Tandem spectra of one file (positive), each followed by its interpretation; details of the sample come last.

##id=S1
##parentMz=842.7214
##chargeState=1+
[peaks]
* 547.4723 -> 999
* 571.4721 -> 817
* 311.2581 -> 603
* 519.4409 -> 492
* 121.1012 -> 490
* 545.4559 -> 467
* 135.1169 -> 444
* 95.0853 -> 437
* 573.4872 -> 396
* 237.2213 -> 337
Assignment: triacylglycerol; TG 50:5; C53H92O6; [M+NH4]+. Only the total of carbons and double bonds is known. Observed at 26.3 min.
Peak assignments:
- 573.4872 C37H65O4+
- 571.4721 C37H63O4+
- 547.4723 C35H63O4+
- 545.4559 C35H61O4+
- 519.4409 C33H59O4+
- 311.2581 C19H35O3+
- 237.2213 C16H29O+
- 135.1169 C10H15+
- 121.1012 C9H13+
- 95.0853 C7H11+

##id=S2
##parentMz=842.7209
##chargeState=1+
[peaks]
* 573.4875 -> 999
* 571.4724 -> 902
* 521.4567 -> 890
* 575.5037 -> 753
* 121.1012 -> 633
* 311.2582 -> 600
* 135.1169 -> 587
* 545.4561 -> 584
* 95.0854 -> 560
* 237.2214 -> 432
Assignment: [M+NH4]+ of TG 50:5, C53H92O6 (rule-based lipid annotation). Sum composition; the individual chains are not resolved. Observed at 26.4 min.
Peak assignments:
- 575.5037 C37H67O4+
- 573.4875 C37H65O4+
- 571.4724 C37H63O4+
- 545.4561 C35H61O4+
- 521.4567 C33H61O4+
- 311.2582 C19H35O3+
- 237.2214 C16H29O+
- 135.1169 C10H15+
- 121.1012 C9H13+
- 95.0854 C7H11+

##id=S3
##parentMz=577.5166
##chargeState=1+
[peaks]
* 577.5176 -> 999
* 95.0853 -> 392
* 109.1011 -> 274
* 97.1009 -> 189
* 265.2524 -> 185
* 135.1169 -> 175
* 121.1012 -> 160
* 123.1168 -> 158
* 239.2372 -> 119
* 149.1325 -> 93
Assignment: Composition C37H69O4+; not identified further. Likely class: Glycerolipids. Observed at 25.3 min.
Peak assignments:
- 577.5176 precursor
- 265.2524 C18H33O+
- 239.2372 C16H31O+
- 149.1325 C11H17+
- 135.1169 C10H15+
- 123.1168 C9H15+
- 121.1012 C9H13+
- 109.1011 C8H13+
- 97.1009 C7H13+
- 95.0853 C7H11+

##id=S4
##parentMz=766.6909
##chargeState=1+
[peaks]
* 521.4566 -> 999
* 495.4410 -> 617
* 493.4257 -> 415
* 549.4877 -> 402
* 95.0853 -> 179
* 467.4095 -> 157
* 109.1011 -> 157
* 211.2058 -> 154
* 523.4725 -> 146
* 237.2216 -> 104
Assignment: [M+NH4]+ of TG 44:1, C47H88O6 (rule-based lipid annotation). Observed at 26.4 min.
Peak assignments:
- 549.4877 C35H65O4+
- 523.4725 C33H63O4+
- 521.4566 C33H61O4+
- 495.4410 C31H59O4+
- 493.4257 C31H57O4+
- 467.4095 C29H55O4+
- 237.2216 C16H29O+
- 211.2058 C14H27O+
- 109.1011 C8H13+
- 95.0853 C7H11+

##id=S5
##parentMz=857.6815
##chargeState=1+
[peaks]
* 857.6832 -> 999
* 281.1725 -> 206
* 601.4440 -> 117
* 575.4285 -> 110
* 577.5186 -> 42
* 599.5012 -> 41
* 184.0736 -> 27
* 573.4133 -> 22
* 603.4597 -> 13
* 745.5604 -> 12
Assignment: Likely formula C51H94O8 ([M+Na]+, ion C51H94NaO8+). Likely class: Glycerolipids. Observed at 25.6 min.
Peak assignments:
- 857.6832 precursor
- 745.5604 C43H78NaO8+
- 601.4440 C35H62NaO6+
- 573.4133 C33H58NaO6+
- 281.1725 C14H26NaO4+
- 184.0736 C9H12O4+•

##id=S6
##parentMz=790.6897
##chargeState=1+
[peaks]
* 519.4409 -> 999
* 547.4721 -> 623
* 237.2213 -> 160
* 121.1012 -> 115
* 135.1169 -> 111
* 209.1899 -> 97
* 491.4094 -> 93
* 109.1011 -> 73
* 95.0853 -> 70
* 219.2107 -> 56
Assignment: [M+NH4]+ of TG 46:3, C49H88O6 (rule-based lipid annotation). Observed at 25.9 min.
Peak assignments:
- 547.4721 C35H63O4+
- 519.4409 C33H59O4+
- 491.4094 C31H55O4+
- 237.2213 C16H29O+
- 219.2107 C16H27+
- 209.1899 C14H25O+
- 135.1169 C10H15+
- 121.1012 C9H13+
- 109.1011 C8H13+
- 95.0853 C7H11+

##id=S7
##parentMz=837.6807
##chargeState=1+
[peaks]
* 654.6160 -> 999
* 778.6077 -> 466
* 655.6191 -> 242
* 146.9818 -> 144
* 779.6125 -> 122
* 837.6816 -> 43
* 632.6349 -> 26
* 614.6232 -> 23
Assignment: Likely formula C47H95N2O6P ([M+Na]+, ion C47H95N2NaO6P+). Likely class: Sphingolipids. Observed at 24.1 min.
Peak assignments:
- 837.6816 precursor
- 778.6077 C44H86NNaO6P+
- 146.9818 C2H5NaO4P+

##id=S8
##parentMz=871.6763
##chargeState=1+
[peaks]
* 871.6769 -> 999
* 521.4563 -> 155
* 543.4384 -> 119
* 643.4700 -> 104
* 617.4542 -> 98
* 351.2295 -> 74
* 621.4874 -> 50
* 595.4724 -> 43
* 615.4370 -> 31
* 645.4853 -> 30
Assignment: Ion formula probably C55H92NaO6+. Observed at 26.2 min.
Peak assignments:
- 871.6769 precursor
- 643.4700 C41H64NaO4+
- 615.4370 C39H60NaO4+
- 351.2295 C22H32NaO2+

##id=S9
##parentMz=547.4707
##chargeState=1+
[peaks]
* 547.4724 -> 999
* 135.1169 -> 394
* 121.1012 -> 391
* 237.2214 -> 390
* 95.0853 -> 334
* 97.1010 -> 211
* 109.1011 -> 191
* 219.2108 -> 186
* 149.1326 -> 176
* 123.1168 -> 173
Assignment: Likely formula C35H64O5 ([M+H-H2O]+, ion C35H63O4+). Likely class: Glycerolipids. Observed at 24.4 min.
Peak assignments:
- 547.4724 precursor
- 237.2214 C16H29O+
- 219.2108 C16H27+
- 149.1326 C11H17+
- 135.1169 C10H15+
- 123.1168 C9H15+
- 121.1012 C9H13+
- 109.1011 C8H13+
- 97.1010 C7H13+
- 95.0853 C7H11+

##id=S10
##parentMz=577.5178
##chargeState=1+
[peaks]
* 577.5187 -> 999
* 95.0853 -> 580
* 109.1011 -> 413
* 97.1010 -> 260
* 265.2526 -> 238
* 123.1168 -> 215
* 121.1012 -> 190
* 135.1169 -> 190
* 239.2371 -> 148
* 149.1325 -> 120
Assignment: Composition C37H69O4+; not identified further. Likely class: Glycerolipids. Observed at 25.8 min.
Peak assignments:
- 577.5187 precursor
- 265.2526 C18H33O+
- 239.2371 C16H31O+
- 149.1325 C11H17+
- 135.1169 C10H15+
- 123.1168 C9H15+
- 121.1012 C9H13+
- 109.1011 C8H13+
- 97.1010 C7H13+
- 95.0853 C7H11+

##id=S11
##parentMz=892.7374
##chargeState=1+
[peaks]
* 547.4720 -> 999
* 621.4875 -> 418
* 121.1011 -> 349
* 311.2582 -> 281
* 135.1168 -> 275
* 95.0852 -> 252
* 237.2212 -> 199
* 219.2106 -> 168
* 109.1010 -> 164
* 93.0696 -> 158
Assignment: Level 3: TG 54:8 | C57H94O6 | [M+NH4]+. Observed at 26.3 min.
Peak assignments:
- 621.4875 C41H65O4+
- 547.4720 C35H63O4+
- 311.2582 C19H35O3+
- 237.2212 C16H29O+
- 219.2106 C16H27+
- 135.1168 C10H15+
- 121.1011 C9H13+
- 109.1010 C8H13+
- 95.0852 C7H11+
- 93.0696 C7H9+

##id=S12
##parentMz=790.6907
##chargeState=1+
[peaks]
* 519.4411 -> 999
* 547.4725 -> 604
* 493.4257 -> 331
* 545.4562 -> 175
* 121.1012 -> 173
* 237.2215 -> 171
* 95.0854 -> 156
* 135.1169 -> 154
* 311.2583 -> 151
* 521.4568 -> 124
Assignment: Level 3: TG 46:3 | C49H88O6 | [M+NH4]+. Observed at 26.0 min.
Peak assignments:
- 547.4725 C35H63O4+
- 545.4562 C35H61O4+
- 521.4568 C33H61O4+
- 519.4411 C33H59O4+
- 493.4257 C31H57O4+
- 311.2583 C19H35O3+
- 237.2215 C16H29O+
- 135.1169 C10H15+
- 121.1012 C9H13+
- 95.0854 C7H11+

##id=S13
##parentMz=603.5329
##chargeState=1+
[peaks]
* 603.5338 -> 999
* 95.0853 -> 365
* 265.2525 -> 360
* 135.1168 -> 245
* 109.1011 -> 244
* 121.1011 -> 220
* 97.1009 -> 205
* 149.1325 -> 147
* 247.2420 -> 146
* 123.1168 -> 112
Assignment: Composition C39H71O4+; not identified further. Observed at 25.3 min.
Peak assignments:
- 603.5338 precursor
- 265.2525 C18H33O+
- 247.2420 C18H31+
- 149.1325 C11H17+
- 135.1168 C10H15+
- 123.1168 C9H15+
- 121.1011 C9H13+
- 109.1011 C8H13+
- 97.1009 C7H13+
- 95.0853 C7H11+

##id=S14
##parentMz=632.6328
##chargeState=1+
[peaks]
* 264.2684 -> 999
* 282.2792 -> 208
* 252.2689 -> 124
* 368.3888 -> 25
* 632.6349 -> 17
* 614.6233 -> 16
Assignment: Composition C42H82NO2+; not identified further. Likely class: Sphingolipids. Observed at 25.2 min.
Peak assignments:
- 632.6349 precursor
- 282.2792 C18H36NO+
- 264.2684 C18H34N+
- 252.2689 C17H34N+

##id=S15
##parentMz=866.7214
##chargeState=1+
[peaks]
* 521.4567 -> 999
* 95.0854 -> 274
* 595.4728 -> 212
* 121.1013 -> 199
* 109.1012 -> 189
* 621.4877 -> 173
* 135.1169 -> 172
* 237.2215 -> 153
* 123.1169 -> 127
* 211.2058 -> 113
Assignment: Lipid: TG 52:7 (C55H92O6, [M+NH4]+). Observed at 26.1 min.
Peak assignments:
- 621.4877 C41H65O4+
- 595.4728 C39H63O4+
- 521.4567 C33H61O4+
- 237.2215 C16H29O+
- 211.2058 C14H27O+
- 135.1169 C10H15+
- 123.1169 C9H15+
- 121.1013 C9H13+
- 109.1012 C8H13+
- 95.0854 C7H11+

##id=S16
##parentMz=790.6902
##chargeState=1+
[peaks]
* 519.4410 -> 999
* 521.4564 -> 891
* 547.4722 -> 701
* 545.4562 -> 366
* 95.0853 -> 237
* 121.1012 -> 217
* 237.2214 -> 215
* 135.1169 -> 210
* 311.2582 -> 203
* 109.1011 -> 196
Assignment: Level 3: TG 46:3 | C49H88O6 | [M+NH4]+. Observed at 26.2 min.
Peak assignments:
- 547.4722 C35H63O4+
- 545.4562 C35H61O4+
- 521.4564 C33H61O4+
- 519.4410 C33H59O4+
- 311.2582 C19H35O3+
- 237.2214 C16H29O+
- 135.1169 C10H15+
- 121.1012 C9H13+
- 109.1011 C8H13+
- 95.0853 C7H11+

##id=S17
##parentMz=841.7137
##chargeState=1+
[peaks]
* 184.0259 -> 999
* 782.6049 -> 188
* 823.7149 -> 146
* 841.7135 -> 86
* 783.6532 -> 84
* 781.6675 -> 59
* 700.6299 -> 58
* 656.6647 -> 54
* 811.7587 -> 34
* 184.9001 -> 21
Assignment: Not annotated. Observed at 23.8 min.

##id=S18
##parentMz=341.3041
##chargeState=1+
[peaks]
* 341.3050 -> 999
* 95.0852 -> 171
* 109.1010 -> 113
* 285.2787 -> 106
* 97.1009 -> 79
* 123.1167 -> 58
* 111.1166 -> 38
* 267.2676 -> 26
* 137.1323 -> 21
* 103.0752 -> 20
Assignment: Composition C21H41O3+; not identified further. Likely class: Glycerolipids. Observed at 25.0 min.
Peak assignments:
- 341.3050 precursor
- 285.2787 C18H37O2+
- 267.2676 C18H35O+
- 137.1323 C10H17+
- 123.1167 C9H15+
- 111.1166 C8H15+
- 109.1010 C8H13+
- 103.0752 C5H11O2+
- 97.1009 C7H13+
- 95.0852 C7H11+

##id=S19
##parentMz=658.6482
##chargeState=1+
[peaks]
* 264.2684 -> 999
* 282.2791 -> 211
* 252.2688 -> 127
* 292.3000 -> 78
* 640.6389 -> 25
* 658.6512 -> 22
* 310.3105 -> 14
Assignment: Lipid: Cer 18:1;O2/26:1 (C44H85NO3, [M+H-H2O]+). Observed at 25.1 min.
Peak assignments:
- 658.6512 precursor
- 292.3000 C20H38N+
- 282.2791 C18H36NO+
- 264.2684 C18H34N+
- 252.2688 C17H34N+

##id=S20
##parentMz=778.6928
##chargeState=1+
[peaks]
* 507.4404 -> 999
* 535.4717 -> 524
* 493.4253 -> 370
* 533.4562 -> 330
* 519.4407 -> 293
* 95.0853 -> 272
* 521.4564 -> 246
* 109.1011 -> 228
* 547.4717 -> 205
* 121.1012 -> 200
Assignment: [M+NH4]+ of TG 45:2, C48H88O6 (rule-based lipid annotation). Sum composition; the individual chains are not resolved. Observed at 26.2 min.
Peak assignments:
- 547.4717 C35H63O4+
- 535.4717 C34H63O4+
- 533.4562 C34H61O4+
- 521.4564 C33H61O4+
- 519.4407 C33H59O4+
- 507.4404 C32H59O4+
- 493.4253 C31H57O4+
- 121.1012 C9H13+
- 109.1011 C8H13+
- 95.0853 C7H11+

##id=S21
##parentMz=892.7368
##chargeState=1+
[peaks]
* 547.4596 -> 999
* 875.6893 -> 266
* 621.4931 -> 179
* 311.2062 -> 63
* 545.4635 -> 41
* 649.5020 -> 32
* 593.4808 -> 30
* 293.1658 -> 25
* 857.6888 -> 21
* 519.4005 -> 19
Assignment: Composition C57H98NO6+; not identified further. Likely class: Glycerolipids. Observed at 26.2 min.
Peak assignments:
- 621.4931 C37H67NO6+•
- 547.4596 C34H61NO4+•

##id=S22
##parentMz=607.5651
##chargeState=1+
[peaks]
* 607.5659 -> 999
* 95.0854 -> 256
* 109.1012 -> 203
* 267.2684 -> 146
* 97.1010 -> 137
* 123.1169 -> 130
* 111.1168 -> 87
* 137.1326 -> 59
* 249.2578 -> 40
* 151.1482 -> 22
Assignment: Composition C39H75O4+; not identified further. Likely class: Glycerolipids. Observed at 25.1 min.
Peak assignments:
- 607.5659 precursor
- 267.2684 C18H35O+
- 249.2578 C18H33+
- 151.1482 C11H19+
- 137.1326 C10H17+
- 123.1169 C9H15+
- 111.1168 C8H15+
- 109.1012 C8H13+
- 97.1010 C7H13+
- 95.0854 C7H11+

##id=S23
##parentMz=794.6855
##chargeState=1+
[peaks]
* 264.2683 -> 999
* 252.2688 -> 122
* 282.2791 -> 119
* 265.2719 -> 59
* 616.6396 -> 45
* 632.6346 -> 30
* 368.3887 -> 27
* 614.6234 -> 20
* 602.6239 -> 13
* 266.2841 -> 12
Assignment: Likely formula C48H93NO8 ([M+H-H2O]+, ion C48H92NO7+). Likely class: Sphingolipids. Observed at 24.3 min.
Peak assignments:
- 616.6396 C42H82NO+
- 282.2791 C18H36NO+
- 264.2683 C18H34N+
- 252.2688 C17H34N+

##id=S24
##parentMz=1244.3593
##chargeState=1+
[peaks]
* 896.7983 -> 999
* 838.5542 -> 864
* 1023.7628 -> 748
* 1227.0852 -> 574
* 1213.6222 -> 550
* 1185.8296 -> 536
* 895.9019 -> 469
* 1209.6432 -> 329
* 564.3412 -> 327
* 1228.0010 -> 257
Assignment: No confident match or formula. Observed at 25.7 min.

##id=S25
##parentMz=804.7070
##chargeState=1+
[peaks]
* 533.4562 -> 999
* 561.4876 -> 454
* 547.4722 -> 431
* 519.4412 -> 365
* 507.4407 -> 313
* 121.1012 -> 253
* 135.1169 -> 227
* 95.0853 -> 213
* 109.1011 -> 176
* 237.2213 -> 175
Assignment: [M+NH4]+ of TG 47:3, C50H90O6 (rule-based lipid annotation). Observed at 26.3 min.
Peak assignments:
- 561.4876 C36H65O4+
- 547.4722 C35H63O4+
- 533.4562 C34H61O4+
- 519.4412 C33H59O4+
- 507.4407 C32H59O4+
- 237.2213 C16H29O+
- 135.1169 C10H15+
- 121.1012 C9H13+
- 109.1011 C8H13+
- 95.0853 C7H11+

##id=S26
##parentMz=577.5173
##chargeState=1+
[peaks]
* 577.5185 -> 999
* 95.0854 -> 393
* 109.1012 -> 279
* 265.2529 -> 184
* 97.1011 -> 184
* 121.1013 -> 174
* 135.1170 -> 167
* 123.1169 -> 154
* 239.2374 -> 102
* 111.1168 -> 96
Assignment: Composition C37H69O4+; not identified further. Likely class: Glycerolipids. Observed at 25.5 min.
Peak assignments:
- 577.5185 precursor
- 265.2529 C18H33O+
- 239.2374 C16H31O+
- 135.1170 C10H15+
- 123.1169 C9H15+
- 121.1013 C9H13+
- 111.1168 C8H15+
- 109.1012 C8H13+
- 97.1011 C7H13+
- 95.0854 C7H11+

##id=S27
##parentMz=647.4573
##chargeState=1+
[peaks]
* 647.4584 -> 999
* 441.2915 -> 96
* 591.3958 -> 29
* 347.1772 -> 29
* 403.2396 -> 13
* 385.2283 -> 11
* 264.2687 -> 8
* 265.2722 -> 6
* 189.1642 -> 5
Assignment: Likely formula C42H63O3P ([M+H]+, ion C42H64O3P+). Likely class: Benzene and substituted derivatives. Observed at 24.7 min.
Peak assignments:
- 647.4584 precursor
- 591.3958 C38H56O3P+
- 403.2396 C24H36O3P+
- 347.1772 C20H28O3P+
- 189.1642 C14H21+
Chance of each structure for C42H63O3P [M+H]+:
- Irgafos 168, CC(C)(C)c1ccc(OP(Oc2ccc(C(C)(C)C)cc2C(C)(C)C)Oc2ccc(C(C)(C)C)cc2C(C)(C)C)c(C(C)(C)C)c1: 0.42
- tris(3,5-ditert-butylphenyl) phosphite, CC(C)(C)c1cc(OP(Oc2cc(C(C)(C)C)cc(C(C)(C)C)c2)Oc2cc(C(C)(C)C)cc(C(C)(C)C)c2)cc(C(C)(C)C)c1: 0.03
- not listed: 0.55

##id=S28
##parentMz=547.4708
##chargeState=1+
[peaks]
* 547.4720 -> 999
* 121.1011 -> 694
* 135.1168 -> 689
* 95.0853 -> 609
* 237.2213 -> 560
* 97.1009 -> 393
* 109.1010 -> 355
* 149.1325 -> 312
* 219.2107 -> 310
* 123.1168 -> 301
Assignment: Composition C35H63O4+; not identified further. Likely class: Glycerolipids. Observed at 23.9 min.
Peak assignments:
- 547.4720 precursor
- 237.2213 C16H29O+
- 219.2107 C16H27+
- 149.1325 C11H17+
- 135.1168 C10H15+
- 123.1168 C9H15+
- 121.1011 C9H13+
- 109.1010 C8H13+
- 97.1009 C7H13+
- 95.0853 C7H11+

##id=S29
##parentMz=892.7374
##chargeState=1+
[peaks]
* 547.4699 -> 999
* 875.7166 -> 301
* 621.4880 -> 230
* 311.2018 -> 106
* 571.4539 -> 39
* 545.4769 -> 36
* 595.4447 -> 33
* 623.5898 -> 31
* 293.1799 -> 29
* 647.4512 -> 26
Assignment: triacylglycerol; TG 54:8; C57H94O6; [M+NH4]+. Only the total of carbons and double bonds is known. Observed at 26.3 min.
Peak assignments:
- 621.4880 C41H65O4+
- 547.4699 C35H63O4+
- 311.2018 C21H27O2+

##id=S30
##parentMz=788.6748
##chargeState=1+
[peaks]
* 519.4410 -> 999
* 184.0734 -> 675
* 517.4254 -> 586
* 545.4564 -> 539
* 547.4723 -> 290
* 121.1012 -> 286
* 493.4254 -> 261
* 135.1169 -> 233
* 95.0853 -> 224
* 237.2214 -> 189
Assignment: triacylglycerol; TG 46:4; C49H86O6; [M+NH4]+. Observed at 25.7 min.
Peak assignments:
- 547.4723 C35H63O4+
- 545.4564 C35H61O4+
- 519.4410 C33H59O4+
- 517.4254 C33H57O4+
- 493.4254 C31H57O4+
- 237.2214 C16H29O+
- 135.1169 C10H15+
- 121.1012 C9H13+
- 95.0853 C7H11+

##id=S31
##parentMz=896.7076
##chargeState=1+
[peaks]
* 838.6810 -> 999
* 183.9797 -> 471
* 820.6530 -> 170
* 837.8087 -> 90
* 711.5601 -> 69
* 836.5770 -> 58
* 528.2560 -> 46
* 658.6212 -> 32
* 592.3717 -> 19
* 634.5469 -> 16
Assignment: Unknown. Observed at 24.3 min.

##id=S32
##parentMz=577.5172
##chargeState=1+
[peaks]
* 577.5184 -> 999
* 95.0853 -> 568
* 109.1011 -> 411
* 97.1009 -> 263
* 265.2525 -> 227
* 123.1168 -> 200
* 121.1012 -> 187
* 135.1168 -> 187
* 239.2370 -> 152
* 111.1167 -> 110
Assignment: Composition C37H69O4+; not identified further. Likely class: Glycerolipids. Observed at 25.6 min.
Peak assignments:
- 577.5184 precursor
- 265.2525 C18H33O+
- 239.2370 C16H31O+
- 135.1168 C10H15+
- 123.1168 C9H15+
- 121.1012 C9H13+
- 111.1167 C8H15+
- 109.1011 C8H13+
- 97.1009 C7H13+
- 95.0853 C7H11+

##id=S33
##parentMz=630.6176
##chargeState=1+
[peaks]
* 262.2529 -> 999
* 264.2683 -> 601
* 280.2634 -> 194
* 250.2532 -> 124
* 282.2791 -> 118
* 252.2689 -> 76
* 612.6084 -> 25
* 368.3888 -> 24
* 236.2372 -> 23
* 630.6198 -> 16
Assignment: Cer 42:2;O2, C42H81NO3, [M+H-H2O]+; ceramide by its class-specific fragments. Observed at 24.5 min.
Peak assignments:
- 630.6198 precursor
- 282.2791 C18H36NO+
- 280.2634 C18H34NO+
- 264.2683 C18H34N+
- 262.2529 C18H32N+
- 252.2689 C17H34N+
- 250.2532 C17H32N+

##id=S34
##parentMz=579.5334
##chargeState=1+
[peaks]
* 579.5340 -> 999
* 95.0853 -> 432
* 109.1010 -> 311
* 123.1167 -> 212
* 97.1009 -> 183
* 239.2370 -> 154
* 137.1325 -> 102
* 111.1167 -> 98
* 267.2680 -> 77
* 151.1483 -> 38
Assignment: Composition C37H71O4+; not identified further. Observed at 24.2 min.
Peak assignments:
- 579.5340 precursor
- 267.2680 C18H35O+
- 239.2370 C16H31O+
- 151.1483 C11H19+
- 137.1325 C10H17+
- 123.1167 C9H15+
- 111.1167 C8H15+
- 109.1010 C8H13+
- 97.1009 C7H13+
- 95.0853 C7H11+

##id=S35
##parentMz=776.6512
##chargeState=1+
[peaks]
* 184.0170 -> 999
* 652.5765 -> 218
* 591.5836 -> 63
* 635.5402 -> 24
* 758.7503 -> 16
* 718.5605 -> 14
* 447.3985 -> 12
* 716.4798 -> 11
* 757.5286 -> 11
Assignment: Unassigned. Observed at 23.8 min.

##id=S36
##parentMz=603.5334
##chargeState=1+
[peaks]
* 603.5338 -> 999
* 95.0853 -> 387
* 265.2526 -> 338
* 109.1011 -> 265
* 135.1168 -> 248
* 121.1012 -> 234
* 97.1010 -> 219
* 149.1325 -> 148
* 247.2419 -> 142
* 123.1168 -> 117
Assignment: Likely formula C39H72O5 ([M+H-H2O]+, ion C39H71O4+). Observed at 25.5 min.
Peak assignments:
- 603.5338 precursor
- 265.2526 C18H33O+
- 247.2419 C18H31+
- 149.1325 C11H17+
- 135.1168 C10H15+
- 123.1168 C9H15+
- 121.1012 C9H13+
- 109.1011 C8H13+
- 97.1010 C7H13+
- 95.0853 C7H11+

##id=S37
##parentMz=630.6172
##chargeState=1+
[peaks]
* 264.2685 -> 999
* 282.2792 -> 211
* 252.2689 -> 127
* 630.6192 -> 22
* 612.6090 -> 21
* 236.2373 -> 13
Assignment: Composition C42H80NO2+; not identified further. Likely class: Sphingolipids. Observed at 24.3 min.
Peak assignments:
- 630.6192 precursor
- 282.2792 C18H36NO+
- 264.2685 C18H34N+
- 252.2689 C17H34N+

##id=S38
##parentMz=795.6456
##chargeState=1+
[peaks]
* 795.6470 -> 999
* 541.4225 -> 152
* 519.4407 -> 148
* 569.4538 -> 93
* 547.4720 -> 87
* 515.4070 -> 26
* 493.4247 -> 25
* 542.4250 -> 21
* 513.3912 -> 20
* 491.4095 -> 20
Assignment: Likely formula C49H88O6 ([M+Na]+, ion C49H88NaO6+). Likely class: Glycerolipids. Observed at 25.9 min.
Peak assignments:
- 795.6470 precursor
- 491.4095 C31H55O4+

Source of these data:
Species: Homo sapiens
Mass spectrometer: LTQ Orbitrap Velos
Study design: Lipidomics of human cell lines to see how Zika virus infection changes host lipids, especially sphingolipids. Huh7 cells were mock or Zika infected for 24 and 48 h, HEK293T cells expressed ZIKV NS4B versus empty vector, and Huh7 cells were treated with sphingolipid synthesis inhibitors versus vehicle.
Sample: method: positive ion mode lipidomics, LC-MS/MS; time: 48 h post infection; treatment: mock infection; material: cultured cells (lipid extract); strain: Huh7 cell line
Project: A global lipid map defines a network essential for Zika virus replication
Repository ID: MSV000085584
